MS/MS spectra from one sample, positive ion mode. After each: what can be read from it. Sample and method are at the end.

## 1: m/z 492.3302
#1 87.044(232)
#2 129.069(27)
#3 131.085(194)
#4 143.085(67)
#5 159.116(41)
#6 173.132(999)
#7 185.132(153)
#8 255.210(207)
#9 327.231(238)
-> Likely formula C28H42O6 ([M+NH4]+, ion C28H46NO6+). Likely class: Prenol lipids. (p = 0.96). Retention 3.2 min.
Annotated peaks: 327.231 = C22H31O2+; 255.210 = C19H27+; 185.132 = C14H17+; 173.132 = C13H17+; 159.116 = C12H15+; 143.085 = C11H11+; 131.085 = C10H11+; 87.044 = C4H7O2+
Ranked candidates for C28H42O6 [M+NH4]+: CC(=O)OCCOCCOCCOC(=O)C1(C)CCCC2(C)c3ccc(C(C)C)cc3CCC12 (in silico), p=0.21; none of these, p=0.79

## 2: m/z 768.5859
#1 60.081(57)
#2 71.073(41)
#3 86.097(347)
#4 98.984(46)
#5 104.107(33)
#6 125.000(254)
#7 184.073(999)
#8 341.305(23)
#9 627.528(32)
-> Level 3: PC O-36:4 | C44H82NO7P | [M+H]+. Sum composition; the individual chains are not resolved. Retention 3.3 min.
Annotated peaks: 184.073 = C5H15NO4P+; 125.000 = C2H6O4P+; 98.984 = H4O4P+; 86.097 = C5H12N+; 60.081 = C3H10N+

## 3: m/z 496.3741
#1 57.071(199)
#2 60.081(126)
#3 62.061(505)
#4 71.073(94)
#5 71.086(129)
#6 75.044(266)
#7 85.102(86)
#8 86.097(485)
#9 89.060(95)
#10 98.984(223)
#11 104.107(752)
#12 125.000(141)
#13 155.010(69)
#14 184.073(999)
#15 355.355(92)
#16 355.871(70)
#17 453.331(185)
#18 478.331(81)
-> The ion is C25H55NO6P+. Likely class: Glycerophospholipids. (p = 1.00). Retention 3.2 min.
Annotated peaks: 184.073 = C5H15NO4P+; 155.010 = C3H8O5P+; 125.000 = C2H6O4P+; 104.107 = C5H14NO+; 98.984 = H4O4P+; 86.097 = C5H12N+; 85.102 = C6H13+; 75.044 = C3H7O2+; 71.086 = C5H11+; 62.061 = C2H8NO+; 60.081 = C3H10N+; 57.071 = C4H9+

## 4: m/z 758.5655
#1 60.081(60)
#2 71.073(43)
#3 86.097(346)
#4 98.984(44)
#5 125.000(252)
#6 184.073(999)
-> Level 3: PC 34:2 | C42H80NO8P | [M+H]+. Retention 3.6 min.
Annotated peaks: 184.073 = C5H15NO4P+; 125.000 = C2H6O4P+; 98.984 = H4O4P+; 86.097 = C5H12N+; 60.081 = C3H10N+

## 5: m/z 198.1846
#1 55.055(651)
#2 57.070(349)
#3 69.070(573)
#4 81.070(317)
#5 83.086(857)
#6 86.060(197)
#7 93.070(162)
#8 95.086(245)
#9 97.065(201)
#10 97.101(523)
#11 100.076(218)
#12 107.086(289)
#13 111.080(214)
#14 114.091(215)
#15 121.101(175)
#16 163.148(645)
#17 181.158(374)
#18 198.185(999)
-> The ion is C12H24NO+. Likely class: Fatty Acyls. (p = 1.00). Retention 3.3 min.
Annotated peaks: 198.185 = C12H24NO+ precursor; 181.158 = C12H21O+; 163.148 = C12H19+; 121.101 = C9H13+; 114.091 = C6H12NO+; 111.080 = C7H11O+; 107.086 = C8H11+; 100.076 = C5H10NO+; 97.101 = C7H13+; 97.065 = C6H9O+; 95.086 = C7H11+; 93.070 = C7H9+; 86.060 = C4H8NO+; 83.086 = C6H11+; 81.070 = C6H9+; 69.070 = C5H9+; 57.070 = C4H9+; 55.055 = C4H7+
Ranked candidates for C12H25NO2 [M+H-H2O]+: 3-hydroxydodecanamide, CCCCCCCCCC(O)CC(N)=O, p=0.07; CCCCCCC(O)CCCCC(N)=O (in silico), p=0.03; none of these, p=0.90

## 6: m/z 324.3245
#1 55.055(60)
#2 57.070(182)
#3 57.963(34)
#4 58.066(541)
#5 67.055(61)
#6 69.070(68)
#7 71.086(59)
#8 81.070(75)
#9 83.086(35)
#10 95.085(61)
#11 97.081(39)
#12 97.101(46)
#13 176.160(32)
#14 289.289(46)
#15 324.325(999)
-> The ion is C21H42NO+. (p = 1.00). Retention 3.5 min.
Annotated peaks: 324.325 = C21H42NO+ precursor; 289.289 = C21H37+; 97.101 = C7H13+; 95.085 = C7H11+; 83.086 = C6H11+; 81.070 = C6H9+; 71.086 = C5H11+; 69.070 = C5H9+; 67.055 = C5H7+; 58.066 = C3H8N+; 57.070 = C4H9+; 55.055 = C4H7+

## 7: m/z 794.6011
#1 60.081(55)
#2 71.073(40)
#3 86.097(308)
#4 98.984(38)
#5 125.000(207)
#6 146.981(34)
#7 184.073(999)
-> [M+H]+ of PC O-38:5, C46H84NO7P. (p = 0.93). Retention 3.5 min.
Annotated peaks: 184.073 = C5H15NO4P+; 125.000 = C2H6O4P+; 86.097 = C5H12N+; 60.081 = C3H10N+

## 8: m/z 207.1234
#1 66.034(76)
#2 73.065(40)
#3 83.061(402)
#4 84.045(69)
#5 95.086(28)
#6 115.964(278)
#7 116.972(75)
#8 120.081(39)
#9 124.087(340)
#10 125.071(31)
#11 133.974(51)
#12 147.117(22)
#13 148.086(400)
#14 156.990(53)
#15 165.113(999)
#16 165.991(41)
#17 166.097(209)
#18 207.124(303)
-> The ion is C10H15N4O+. (p = 0.95). Retention 3.5 min.
Annotated peaks: 207.124 = C10H15N4O+ precursor; 166.097 = C8H12N3O+; 165.113 = C8H13N4+; 148.086 = C8H10N3+; 124.087 = C6H10N3+; 84.045 = C4H6NO+; 83.061 = C4H7N2+; 73.065 = C4H9O+; 66.034 = C4H4N+

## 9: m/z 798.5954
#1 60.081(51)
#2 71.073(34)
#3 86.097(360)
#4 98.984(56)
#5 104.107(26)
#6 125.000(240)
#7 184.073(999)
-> The ion is C45H85NO8P+. Likely class: Glycerophospholipids. (p = 0.99). Retention 3.2 min.
Annotated peaks: 184.073 = C5H15NO4P+; 125.000 = C2H6O4P+; 98.984 = H4O4P+; 86.097 = C5H12N+; 60.081 = C3H10N+

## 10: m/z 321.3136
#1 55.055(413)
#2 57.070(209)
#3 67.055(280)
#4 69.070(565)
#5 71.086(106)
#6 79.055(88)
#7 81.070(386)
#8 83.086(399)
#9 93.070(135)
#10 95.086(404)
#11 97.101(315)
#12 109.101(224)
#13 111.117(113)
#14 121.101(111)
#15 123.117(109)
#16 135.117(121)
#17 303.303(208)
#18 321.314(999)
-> The ion is C22H41O+. (p = 1.00). Retention 3.5 min.
Annotated peaks: 321.314 = C22H41O+ precursor; 135.117 = C10H15+; 123.117 = C9H15+; 121.101 = C9H13+; 111.117 = C8H15+; 109.101 = C8H13+; 97.101 = C7H13+; 95.086 = C7H11+; 93.070 = C7H9+; 83.086 = C6H11+; 81.070 = C6H9+; 79.055 = C6H7+; 71.086 = C5H11+; 69.070 = C5H9+; 67.055 = C5H7+; 57.070 = C4H9+; 55.055 = C4H7+

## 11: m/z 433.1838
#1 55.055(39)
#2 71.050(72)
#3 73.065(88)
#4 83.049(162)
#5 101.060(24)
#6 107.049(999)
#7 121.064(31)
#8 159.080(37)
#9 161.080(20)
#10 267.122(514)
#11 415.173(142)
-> The ion is C23H29O8+. (p = 0.99). Retention 3.3 min.
Annotated peaks: 415.173 = C23H27O7+; 267.122 = C14H19O5+; 107.049 = C7H7O+; 83.049 = C5H7O+; 73.065 = C4H9O+; 71.050 = C4H7O+

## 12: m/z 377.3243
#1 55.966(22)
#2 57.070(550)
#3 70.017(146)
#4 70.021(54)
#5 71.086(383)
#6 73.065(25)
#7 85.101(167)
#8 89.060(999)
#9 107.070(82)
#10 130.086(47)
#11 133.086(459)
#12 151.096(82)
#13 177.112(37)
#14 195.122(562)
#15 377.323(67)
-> The ion is C21H45O5+. (p = 1.00). Retention 3.2 min.
Annotated peaks: 377.323 = C21H45O5+ precursor; 195.122 = C8H19O5+; 151.096 = C6H15O4+; 107.070 = C4H11O3+; 85.101 = C6H13+; 71.086 = C5H11+; 57.070 = C4H9+

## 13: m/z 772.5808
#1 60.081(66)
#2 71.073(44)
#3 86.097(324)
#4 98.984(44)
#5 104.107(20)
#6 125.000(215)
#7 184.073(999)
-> The ion is C43H83NO8P+. (p = 0.99). Retention 3.3 min.
Annotated peaks: 184.073 = C5H15NO4P+; 125.000 = C2H6O4P+; 98.984 = H4O4P+; 86.097 = C5H12N+; 60.081 = C3H10N+

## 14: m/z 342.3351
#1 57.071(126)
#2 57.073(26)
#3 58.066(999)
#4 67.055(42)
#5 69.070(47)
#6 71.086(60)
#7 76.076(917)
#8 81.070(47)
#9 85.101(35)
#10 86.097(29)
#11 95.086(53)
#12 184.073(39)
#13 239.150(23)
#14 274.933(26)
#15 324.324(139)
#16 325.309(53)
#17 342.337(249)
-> Level 3: related to the [M+H]+ ion of Lauric isopropanolamide, CCCCCCCCCCCC(=O)NCC(C)O, with +C6H12 (+84.0939 Da). Formula C21H43NO2, [M+H]+. Most simply C6H12 more (longer chain), position undetermined. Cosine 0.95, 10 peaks. Retention 3.3 min.
Annotated peaks: 342.337 = C21H44NO2+ precursor; 325.309 = C21H41O2+; 95.086 = C7H11+; 85.101 = C6H13+; 81.070 = C6H9+; 76.076 = C3H10NO+; 71.086 = C5H11+; 69.070 = C5H9+; 67.055 = C5H7+; 58.066 = C3H8N+; 57.071 = C4H9+

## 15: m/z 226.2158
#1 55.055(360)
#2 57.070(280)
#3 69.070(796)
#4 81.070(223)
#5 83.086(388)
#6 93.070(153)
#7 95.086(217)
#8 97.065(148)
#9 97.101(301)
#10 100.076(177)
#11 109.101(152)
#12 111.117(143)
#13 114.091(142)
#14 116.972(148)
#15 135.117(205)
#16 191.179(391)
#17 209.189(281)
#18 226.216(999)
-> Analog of FA 18:1 amide; mass difference -56.0626, -C4H8. So [M+H]+ of C14H27NO. Suggests C4H8 fewer (shorter chain). Treat the relationship as a lead only. Retention 3.3 min.
Annotated peaks: 226.216 = C14H28NO+ precursor; 209.189 = C14H25O+; 191.179 = C14H23+; 114.091 = C6H12NO+; 111.117 = C8H15+; 109.101 = C8H13+; 100.076 = C5H10NO+; 97.101 = C7H13+; 97.065 = C6H9O+; 95.086 = C7H11+; 93.070 = C7H9+; 83.086 = C6H11+; 81.070 = C6H9+; 69.070 = C5H9+; 57.070 = C4H9+; 55.055 = C4H7+

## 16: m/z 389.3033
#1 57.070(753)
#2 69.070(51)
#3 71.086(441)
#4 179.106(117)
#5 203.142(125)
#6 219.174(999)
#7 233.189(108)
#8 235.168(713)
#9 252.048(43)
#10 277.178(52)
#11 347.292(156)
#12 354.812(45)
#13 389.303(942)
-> The ion is C25H41O3+. (p = 0.98). Retention 3.4 min.
Annotated peaks: 389.303 = C25H41O3+ precursor; 235.168 = C15H23O2+; 219.174 = C15H23O+; 203.142 = C14H19O+; 179.106 = C11H15O2+; 71.086 = C5H11+; 69.070 = C5H9+; 57.070 = C4H9+

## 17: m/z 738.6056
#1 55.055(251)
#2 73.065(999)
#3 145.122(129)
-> The ion is C40H84NO10+. This ion alone may not settle the call. (p = 0.94). Retention 3.5 min.
Annotated peaks: 145.122 = C8H17O2+; 73.065 = C4H9O+; 55.055 = C4H7+

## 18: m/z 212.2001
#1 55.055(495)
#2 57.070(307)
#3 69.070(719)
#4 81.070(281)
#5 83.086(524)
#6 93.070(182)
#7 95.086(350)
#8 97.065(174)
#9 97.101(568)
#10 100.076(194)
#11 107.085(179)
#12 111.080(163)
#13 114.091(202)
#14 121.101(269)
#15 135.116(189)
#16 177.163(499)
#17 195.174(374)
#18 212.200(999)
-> The ion is C13H26NO+. (p = 1.00). Retention 3.3 min.
Annotated peaks: 212.200 = C13H26NO+ precursor; 195.174 = C13H23O+; 177.163 = C13H21+; 135.116 = C10H15+; 114.091 = C6H12NO+; 111.080 = C7H11O+; 107.085 = C8H11+; 100.076 = C5H10NO+; 97.101 = C7H13+; 97.065 = C6H9O+; 95.086 = C7H11+; 93.070 = C7H9+; 83.086 = C6H11+; 81.070 = C6H9+; 69.070 = C5H9+; 57.070 = C4H9+; 55.055 = C4H7+

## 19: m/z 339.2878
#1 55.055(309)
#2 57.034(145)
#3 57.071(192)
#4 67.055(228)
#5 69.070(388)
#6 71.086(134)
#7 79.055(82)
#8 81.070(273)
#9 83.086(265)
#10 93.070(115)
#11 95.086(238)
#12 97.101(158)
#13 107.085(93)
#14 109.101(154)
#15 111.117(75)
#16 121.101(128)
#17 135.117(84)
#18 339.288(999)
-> Likely formula C21H40O4 ([M+H-H2O]+, ion C21H39O3+). (p = 0.97). Retention 3.2 min.
Annotated peaks: 339.288 = C21H39O3+ precursor; 135.117 = C10H15+; 121.101 = C9H13+; 111.117 = C8H15+; 109.101 = C8H13+; 107.085 = C8H11+; 97.101 = C7H13+; 95.086 = C7H11+; 93.070 = C7H9+; 83.086 = C6H11+; 81.070 = C6H9+; 79.055 = C6H7+; 71.086 = C5H11+; 69.070 = C5H9+; 67.055 = C5H7+; 57.071 = C4H9+; 57.034 = C3H5O+; 55.055 = C4H7+

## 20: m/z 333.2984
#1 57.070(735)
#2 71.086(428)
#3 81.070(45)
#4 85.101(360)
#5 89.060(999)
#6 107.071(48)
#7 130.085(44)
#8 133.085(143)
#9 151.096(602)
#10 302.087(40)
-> The ion is C19H41O4+. (p = 1.00). Retention 3.2 min.
Annotated peaks: 151.096 = C6H15O4+; 107.071 = C4H11O3+; 85.101 = C6H13+; 81.070 = C6H9+; 71.086 = C5H11+; 57.070 = C4H9+

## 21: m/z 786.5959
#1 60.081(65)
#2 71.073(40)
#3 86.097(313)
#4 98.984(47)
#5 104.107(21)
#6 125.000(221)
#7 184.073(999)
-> Level 3: PC 36:2 | C44H84NO8P | [M+H]+. Retention 3.3 min.
Annotated peaks: 184.073 = C5H15NO4P+; 125.000 = C2H6O4P+; 98.984 = H4O4P+; 86.097 = C5H12N+; 60.081 = C3H10N+

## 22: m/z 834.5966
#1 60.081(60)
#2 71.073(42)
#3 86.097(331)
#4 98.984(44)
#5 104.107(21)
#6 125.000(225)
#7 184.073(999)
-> PC 40:6, C48H84NO8P, [M+H]+; phosphatidylcholine by its class-specific fragments. Only the total of carbons and double bonds is known. Retention 3.4 min.
Annotated peaks: 184.073 = C5H15NO4P+; 125.000 = C2H6O4P+; 98.984 = H4O4P+; 86.097 = C5H12N+; 60.081 = C3H10N+

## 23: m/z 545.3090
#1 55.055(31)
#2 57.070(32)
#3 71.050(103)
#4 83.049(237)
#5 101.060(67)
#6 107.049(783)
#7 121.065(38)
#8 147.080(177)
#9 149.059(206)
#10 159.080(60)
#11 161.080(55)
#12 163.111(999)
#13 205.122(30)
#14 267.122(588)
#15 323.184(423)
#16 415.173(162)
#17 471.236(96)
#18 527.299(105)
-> The ion is C31H45O8+. (p = 1.00). Retention 3.3 min.
Annotated peaks: 527.299 = C31H43O7+; 471.236 = C27H35O7+; 415.173 = C23H27O7+; 323.184 = C18H27O5+; 267.122 = C14H19O5+; 163.111 = C11H15O+; 161.080 = C7H13O4+; 159.080 = C11H11O+; 149.059 = C9H9O2+; 147.080 = C10H11O+; 107.049 = C7H7O+; 101.060 = C5H9O2+; 83.049 = C5H7O+; 71.050 = C4H7O+

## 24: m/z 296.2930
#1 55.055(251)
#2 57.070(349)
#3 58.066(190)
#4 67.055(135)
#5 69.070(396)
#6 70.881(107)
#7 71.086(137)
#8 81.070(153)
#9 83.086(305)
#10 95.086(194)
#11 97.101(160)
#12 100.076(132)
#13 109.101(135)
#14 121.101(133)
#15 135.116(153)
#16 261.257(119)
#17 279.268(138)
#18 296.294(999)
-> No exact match. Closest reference: FA 18:1 amide ([M+H]+ 282.2791), shifted by +14.0157 (+CH2). So [M+H]+ of C19H37NO. Likely change: one more CH2 (methylated form or homolog). The scaffold is a hypothesis. Retention 3.3 min.
Annotated peaks: 296.294 = C19H38NO+ precursor; 279.268 = C19H35O+; 261.257 = C19H33+; 135.116 = C10H15+; 121.101 = C9H13+; 109.101 = C8H13+; 100.076 = C5H10NO+; 97.101 = C7H13+; 95.086 = C7H11+; 83.086 = C6H11+; 81.070 = C6H9+; 71.086 = C5H11+; 69.070 = C5H9+; 67.055 = C5H7+; 57.070 = C4H9+; 55.055 = C4H7+

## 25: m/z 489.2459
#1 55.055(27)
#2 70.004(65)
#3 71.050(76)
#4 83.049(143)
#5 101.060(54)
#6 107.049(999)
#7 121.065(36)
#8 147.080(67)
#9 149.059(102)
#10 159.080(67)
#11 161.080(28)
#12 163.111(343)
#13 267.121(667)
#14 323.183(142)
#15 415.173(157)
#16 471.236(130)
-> Likely formula C27H36O8 ([M+H]+, ion C27H37O8+). (p = 0.96). Retention 3.3 min.
Annotated peaks: 471.236 = C27H35O7+; 415.173 = C23H27O7+; 267.121 = C14H19O5+; 163.111 = C11H15O+; 159.080 = C11H11O+; 149.059 = C9H9O2+; 147.080 = C10H11O+; 107.049 = C7H7O+; 101.060 = C5H9O2+; 83.049 = C5H7O+; 71.050 = C4H7O+
Ranked candidates for C27H36O8 [M+H]+: CC(C)(C)c1cc(CCC(=O)OCC(CO)(CO)COC(=O)CCc2ccc(O)cc2)ccc1O (in silico), p=0.19; none of these, p=0.81

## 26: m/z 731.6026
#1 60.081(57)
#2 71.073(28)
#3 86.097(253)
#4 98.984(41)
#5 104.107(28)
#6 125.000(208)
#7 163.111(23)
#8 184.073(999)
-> Lipid: SM 36:1;O2 (C41H83N2O6P, [M+H]+). Retention 3.5 min.
Annotated peaks: 184.073 = C5H15NO4P+; 125.000 = C2H6O4P+; 98.984 = H4O4P+; 86.097 = C5H12N+; 60.081 = C3H10N+

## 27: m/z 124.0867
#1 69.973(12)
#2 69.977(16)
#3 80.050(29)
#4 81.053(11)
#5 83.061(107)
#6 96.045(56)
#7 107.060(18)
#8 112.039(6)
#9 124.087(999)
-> The ion is C6H10N3+. (p = 1.00). Retention 3.2 min.
Annotated peaks: 124.087 = C6H10N3+ precursor; 107.060 = C6H7N2+; 83.061 = C4H7N2+; 80.050 = C5H6N+

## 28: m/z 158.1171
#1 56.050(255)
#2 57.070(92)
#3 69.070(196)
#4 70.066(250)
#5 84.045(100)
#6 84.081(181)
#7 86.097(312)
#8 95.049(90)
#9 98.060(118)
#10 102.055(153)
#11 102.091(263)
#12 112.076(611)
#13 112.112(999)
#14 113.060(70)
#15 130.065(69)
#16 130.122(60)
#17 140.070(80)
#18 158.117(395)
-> Likely formula C8H15NO2 ([M+H]+, ion C8H16NO2+). (p = 0.81). Retention 3.2 min.
Annotated peaks: 158.117 = C8H16NO2+ precursor; 130.122 = C7H16NO+; 113.060 = C6H9O2+; 112.112 = C7H14N+; 112.076 = C6H10NO+; 102.091 = C5H12NO+; 102.055 = C4H8NO2+; 98.060 = C5H8NO+; 95.049 = C6H7O+; 86.097 = C5H12N+; 84.081 = C5H10N+; 84.045 = C4H6NO+; 70.066 = C4H8N+; 69.070 = C5H9+; 57.070 = C4H9+; 56.050 = C3H6N+

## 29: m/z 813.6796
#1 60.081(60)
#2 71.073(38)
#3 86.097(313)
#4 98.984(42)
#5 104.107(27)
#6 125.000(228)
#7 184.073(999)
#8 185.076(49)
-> sphingomyelin; SM 42:2;O2; C47H93N2O6P; [M+H]+. Retention 3.5 min.
Annotated peaks: 184.073 = C5H15NO4P+; 125.000 = C2H6O4P+; 98.984 = H4O4P+; 86.097 = C5H12N+; 60.081 = C3H10N+

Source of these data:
MS platform: Q Exactive Plus
Preparation in this study: Standard at 10 uM in 100% LC-MS-grade methanol, run on a C8 column, Q Exactive Plus.
Run details: material: octadecenamide; dose: 10 uM; method: C8 column, Q Exactive Plus; run type: standard; extract: 100% LC-MS-grade methanol
Project: Wildling Project Octadecenamide Standard
Accession: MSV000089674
